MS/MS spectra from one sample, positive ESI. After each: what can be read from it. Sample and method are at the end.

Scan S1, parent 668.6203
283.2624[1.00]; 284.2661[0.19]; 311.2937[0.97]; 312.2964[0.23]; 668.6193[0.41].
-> Ion formula probably C41H82NO5+. Retention 9.6 min.
Annotated peaks: 283.2624 C18H35O2+; 311.2937 C20H39O2+; 668.6193 precursor

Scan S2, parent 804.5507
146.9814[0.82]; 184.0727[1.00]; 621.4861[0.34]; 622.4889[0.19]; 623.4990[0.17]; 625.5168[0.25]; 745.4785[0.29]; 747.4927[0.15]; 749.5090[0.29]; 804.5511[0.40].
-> Composition C44H80NNaO8P+; not identified further. Likely class: Glycerophospholipids. Retention 9.3 min.
Annotated peaks: 146.9814 C2H5NaO4P+; 745.4785 C41H71NaO8P+ (C3H9N lost); 747.4927 C41H73NaO8P+ (C3H7N lost); 804.5511 precursor

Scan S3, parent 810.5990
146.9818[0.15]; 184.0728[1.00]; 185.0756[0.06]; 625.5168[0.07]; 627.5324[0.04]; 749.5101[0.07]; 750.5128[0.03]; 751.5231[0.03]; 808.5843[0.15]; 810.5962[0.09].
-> Ion C46H85NO8P+, likely [M+H]+ of C46H84NO8P; structure open. Likely class: Glycerophospholipids. Retention 9.3 min.

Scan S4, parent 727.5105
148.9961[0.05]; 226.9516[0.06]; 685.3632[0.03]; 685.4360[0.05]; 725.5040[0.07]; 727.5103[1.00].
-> Unknown. Retention 10.5 min.

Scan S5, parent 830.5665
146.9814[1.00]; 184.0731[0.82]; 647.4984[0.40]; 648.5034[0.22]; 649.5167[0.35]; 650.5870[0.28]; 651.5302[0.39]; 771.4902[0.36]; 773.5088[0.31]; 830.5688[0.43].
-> Lipid PC 38:5 (C46H82NO8P, [M+Na]+); chains and positions are not fixed. Retention 9.6 min.
Annotated peaks: 146.9814 C2H5NaO4P+; 771.4902 C43H73NaO8P+ (C3H9N lost); 773.5088 C43H75NaO8P+ (C3H7N lost); 830.5688 precursor

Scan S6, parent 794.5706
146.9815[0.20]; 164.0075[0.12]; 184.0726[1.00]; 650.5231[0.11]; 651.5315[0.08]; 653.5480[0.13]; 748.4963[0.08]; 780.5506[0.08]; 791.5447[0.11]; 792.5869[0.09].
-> Composition C45H81NO8P+; not identified further. Likely class: Glycerophospholipids. Retention 9.5 min.
Annotated peaks: 780.5506 C44H79NO8P+ (CH2 lost)

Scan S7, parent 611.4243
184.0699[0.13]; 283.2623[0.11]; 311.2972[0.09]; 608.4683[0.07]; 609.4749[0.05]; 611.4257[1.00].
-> No confident match or formula. Retention 9.6 min.

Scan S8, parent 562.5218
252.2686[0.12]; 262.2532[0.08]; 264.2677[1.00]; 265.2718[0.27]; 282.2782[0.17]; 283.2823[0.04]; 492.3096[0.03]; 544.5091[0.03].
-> Cer 18:1;O2/18:2, C36H67NO3, [M+H]+; ceramide by its class-specific fragments. Retention 10.5 min.
Annotated peaks: 252.2686 C17H34N+; 262.2532 C18H32N+; 264.2677 C18H34N+; 282.2782 C18H36NO+

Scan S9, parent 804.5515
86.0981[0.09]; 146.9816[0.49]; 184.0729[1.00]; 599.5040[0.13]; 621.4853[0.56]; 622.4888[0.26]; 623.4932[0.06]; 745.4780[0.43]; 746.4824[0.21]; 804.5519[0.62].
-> Composition C44H80NNaO8P+; not identified further. Likely class: Glycerophospholipids. Retention 8.8 min.
Annotated peaks: 146.9816 C2H5NaO4P+; 745.4780 C41H71NaO8P+ (C3H9N lost); 804.5519 precursor

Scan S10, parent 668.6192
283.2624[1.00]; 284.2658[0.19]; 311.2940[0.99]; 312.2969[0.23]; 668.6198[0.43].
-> Ion formula probably C41H82NO5+. Retention 9.6 min.
Annotated peaks: 283.2624 C18H35O2+; 311.2940 C20H39O2+; 668.6198 precursor

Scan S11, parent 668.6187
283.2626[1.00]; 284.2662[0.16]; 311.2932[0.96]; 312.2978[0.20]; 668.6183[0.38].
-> Ion formula probably C41H82NO5+. Retention 10.7 min.
Annotated peaks: 283.2626 C18H35O2+; 311.2932 C20H39O2+; 668.6183 precursor

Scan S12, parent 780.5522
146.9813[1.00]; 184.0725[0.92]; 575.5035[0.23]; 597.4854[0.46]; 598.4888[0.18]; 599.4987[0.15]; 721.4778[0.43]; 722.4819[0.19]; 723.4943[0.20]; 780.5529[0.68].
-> Composition C42H80NNaO8P+; not identified further. Retention 9.8 min.
Annotated peaks: 146.9813 C2H5NaO4P+; 599.4987 C37H68NaO4+; 721.4778 C39H71NaO8P+ (C3H9N lost); 723.4943 C39H73NaO8P+ (C3H7N lost); 780.5529 precursor

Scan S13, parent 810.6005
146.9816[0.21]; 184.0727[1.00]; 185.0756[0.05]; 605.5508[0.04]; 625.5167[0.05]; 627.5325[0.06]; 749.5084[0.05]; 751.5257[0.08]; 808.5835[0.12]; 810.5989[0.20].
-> Composition C44H86NNaO8P+; not identified further. Likely class: Glycerophospholipids. Retention 8.9 min.
Annotated peaks: 146.9816 C2H5NaO4P+; 751.5257 C41H77NaO8P+ (C3H9N lost); 810.5989 precursor

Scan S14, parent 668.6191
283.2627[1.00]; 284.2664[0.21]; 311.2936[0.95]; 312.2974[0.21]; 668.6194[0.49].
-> Ion formula probably C41H82NO5+. Retention 9.1 min.
Annotated peaks: 283.2627 C18H35O2+; 311.2936 C20H39O2+; 668.6194 precursor

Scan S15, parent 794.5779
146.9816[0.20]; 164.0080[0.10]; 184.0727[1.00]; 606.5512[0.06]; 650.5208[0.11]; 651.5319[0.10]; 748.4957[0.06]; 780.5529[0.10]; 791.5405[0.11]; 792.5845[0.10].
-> Not annotated. Retention 9.4 min.

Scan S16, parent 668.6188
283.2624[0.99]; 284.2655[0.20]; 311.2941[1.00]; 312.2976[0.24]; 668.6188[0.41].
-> Ion formula probably C41H82NO5+. Retention 10.1 min.
Annotated peaks: 283.2624 C18H35O2+; 311.2941 C20H39O2+; 668.6188 precursor

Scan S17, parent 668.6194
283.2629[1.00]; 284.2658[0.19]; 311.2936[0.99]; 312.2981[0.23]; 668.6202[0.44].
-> Ion formula probably C41H82NO5+. Retention 10.1 min.
Annotated peaks: 283.2629 C18H35O2+; 311.2936 C20H39O2+; 668.6202 precursor

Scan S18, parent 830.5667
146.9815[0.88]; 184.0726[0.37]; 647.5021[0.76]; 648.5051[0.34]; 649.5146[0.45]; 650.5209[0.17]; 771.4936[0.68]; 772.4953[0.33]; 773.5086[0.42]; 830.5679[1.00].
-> Lipid PC 38:5 (C46H82NO8P, [M+Na]+); chains and positions are not fixed. Retention 9.0 min.
Annotated peaks: 146.9815 C2H5NaO4P+; 771.4936 C43H73NaO8P+ (C3H9N lost); 773.5086 C43H75NaO8P+ (C3H7N lost); 830.5679 precursor

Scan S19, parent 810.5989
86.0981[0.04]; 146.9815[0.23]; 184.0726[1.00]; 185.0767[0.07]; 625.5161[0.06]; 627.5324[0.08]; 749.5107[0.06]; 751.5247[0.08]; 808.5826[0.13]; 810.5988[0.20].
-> Composition C44H86NNaO8P+; not identified further. Likely class: Glycerophospholipids. Retention 8.8 min.
Annotated peaks: 146.9815 C2H5NaO4P+; 751.5247 C41H77NaO8P+ (C3H9N lost); 810.5988 precursor

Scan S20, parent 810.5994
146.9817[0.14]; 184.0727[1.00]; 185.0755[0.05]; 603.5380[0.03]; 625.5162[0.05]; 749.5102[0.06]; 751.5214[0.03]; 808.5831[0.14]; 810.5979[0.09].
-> Ion C46H85NO8P+, likely [M+H]+ of C46H84NO8P; structure open. Likely class: Glycerophospholipids. Retention 9.2 min.

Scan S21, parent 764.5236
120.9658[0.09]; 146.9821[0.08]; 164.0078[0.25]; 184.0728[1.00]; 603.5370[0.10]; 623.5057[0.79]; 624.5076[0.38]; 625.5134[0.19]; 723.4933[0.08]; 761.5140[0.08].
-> Composition C43H75NO8P+; not identified further. Likely class: Glycerophospholipids. Retention 10.1 min.
Annotated peaks: 623.5057 C41H67O4+; 723.4933 C41H72O8P+ (C2H3N lost)

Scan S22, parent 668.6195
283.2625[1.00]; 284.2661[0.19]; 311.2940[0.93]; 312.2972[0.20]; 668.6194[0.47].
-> Ion formula probably C41H82NO5+. Retention 9.1 min.
Annotated peaks: 283.2625 C18H35O2+; 311.2940 C20H39O2+; 668.6194 precursor

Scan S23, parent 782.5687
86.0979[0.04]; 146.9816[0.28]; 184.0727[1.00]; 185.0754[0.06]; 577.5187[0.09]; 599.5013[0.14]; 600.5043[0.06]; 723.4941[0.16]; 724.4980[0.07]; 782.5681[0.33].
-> Composition C42H82NNaO8P+; not identified further. Likely class: Glycerophospholipids. Retention 8.8 min.
Annotated peaks: 146.9816 C2H5NaO4P+; 723.4941 C39H73NaO8P+ (C3H9N lost); 782.5681 precursor

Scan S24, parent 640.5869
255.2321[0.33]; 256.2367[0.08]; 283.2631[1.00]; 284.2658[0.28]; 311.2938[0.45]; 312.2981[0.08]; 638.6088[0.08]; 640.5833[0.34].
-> Ion formula probably C39H78NO5+. Retention 9.4 min.
Annotated peaks: 255.2321 C16H31O2+; 283.2631 C18H35O2+; 311.2938 C20H39O2+; 640.5833 precursor

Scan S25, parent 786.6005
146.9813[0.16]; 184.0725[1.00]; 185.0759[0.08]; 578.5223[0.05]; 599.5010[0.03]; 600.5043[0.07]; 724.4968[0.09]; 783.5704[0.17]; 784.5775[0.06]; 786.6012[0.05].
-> Composition C44H85NO8P+; not identified further. Likely class: Glycerophospholipids. Retention 9.3 min.

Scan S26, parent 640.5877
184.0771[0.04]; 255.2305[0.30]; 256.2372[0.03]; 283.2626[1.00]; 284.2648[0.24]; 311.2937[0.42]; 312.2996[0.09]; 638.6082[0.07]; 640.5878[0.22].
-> Ion formula probably C39H78NO5+. Retention 9.5 min.
Annotated peaks: 255.2305 C16H31O2+; 283.2626 C18H35O2+; 311.2937 C20H39O2+; 640.5878 precursor

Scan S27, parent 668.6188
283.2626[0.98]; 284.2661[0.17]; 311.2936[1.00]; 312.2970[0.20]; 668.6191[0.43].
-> Ion formula probably C41H82NO5+. Retention 10.6 min.
Annotated peaks: 283.2626 C18H35O2+; 311.2936 C20H39O2+; 668.6191 precursor

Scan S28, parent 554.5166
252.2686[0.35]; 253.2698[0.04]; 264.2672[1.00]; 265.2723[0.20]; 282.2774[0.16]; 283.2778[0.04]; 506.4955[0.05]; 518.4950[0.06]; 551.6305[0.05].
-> Ion C34H68NO4+, likely [M+H]+ of C34H67NO4; structure open. Likely class: Sphingolipids. Retention 10.4 min.
Annotated peaks: 252.2686 C17H34N+; 264.2672 C18H34N+; 506.4955 C33H64NO2+ (CH4O2 lost); 518.4950 C34H64NO2+ (2 H2O lost)

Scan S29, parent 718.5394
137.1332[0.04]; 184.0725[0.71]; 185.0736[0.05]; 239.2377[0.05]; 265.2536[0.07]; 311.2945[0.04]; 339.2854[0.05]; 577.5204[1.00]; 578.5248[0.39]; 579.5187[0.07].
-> Composition C39H77NO8P+; not identified further. Likely class: Glycerophospholipids. Retention 9.6 min.
Annotated peaks: 239.2377 C16H31O+; 265.2536 C18H33O+; 311.2945 C20H39O2+; 577.5204 C37H69O4+

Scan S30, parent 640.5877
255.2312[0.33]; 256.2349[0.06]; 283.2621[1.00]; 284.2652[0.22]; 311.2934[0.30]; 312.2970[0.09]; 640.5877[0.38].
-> Ion formula probably C39H78NO5+. Retention 8.9 min.
Annotated peaks: 255.2312 C16H31O2+; 283.2621 C18H35O2+; 311.2934 C20H39O2+; 640.5877 precursor

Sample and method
Sample origin: Mus musculus
Acquired on: impact
Study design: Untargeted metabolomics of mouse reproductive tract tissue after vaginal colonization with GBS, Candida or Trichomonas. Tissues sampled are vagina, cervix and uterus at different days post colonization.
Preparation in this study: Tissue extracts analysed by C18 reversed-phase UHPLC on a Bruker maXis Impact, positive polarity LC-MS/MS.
Method: C18 RP-UHPLC positive maXis Impact
Material: vagina
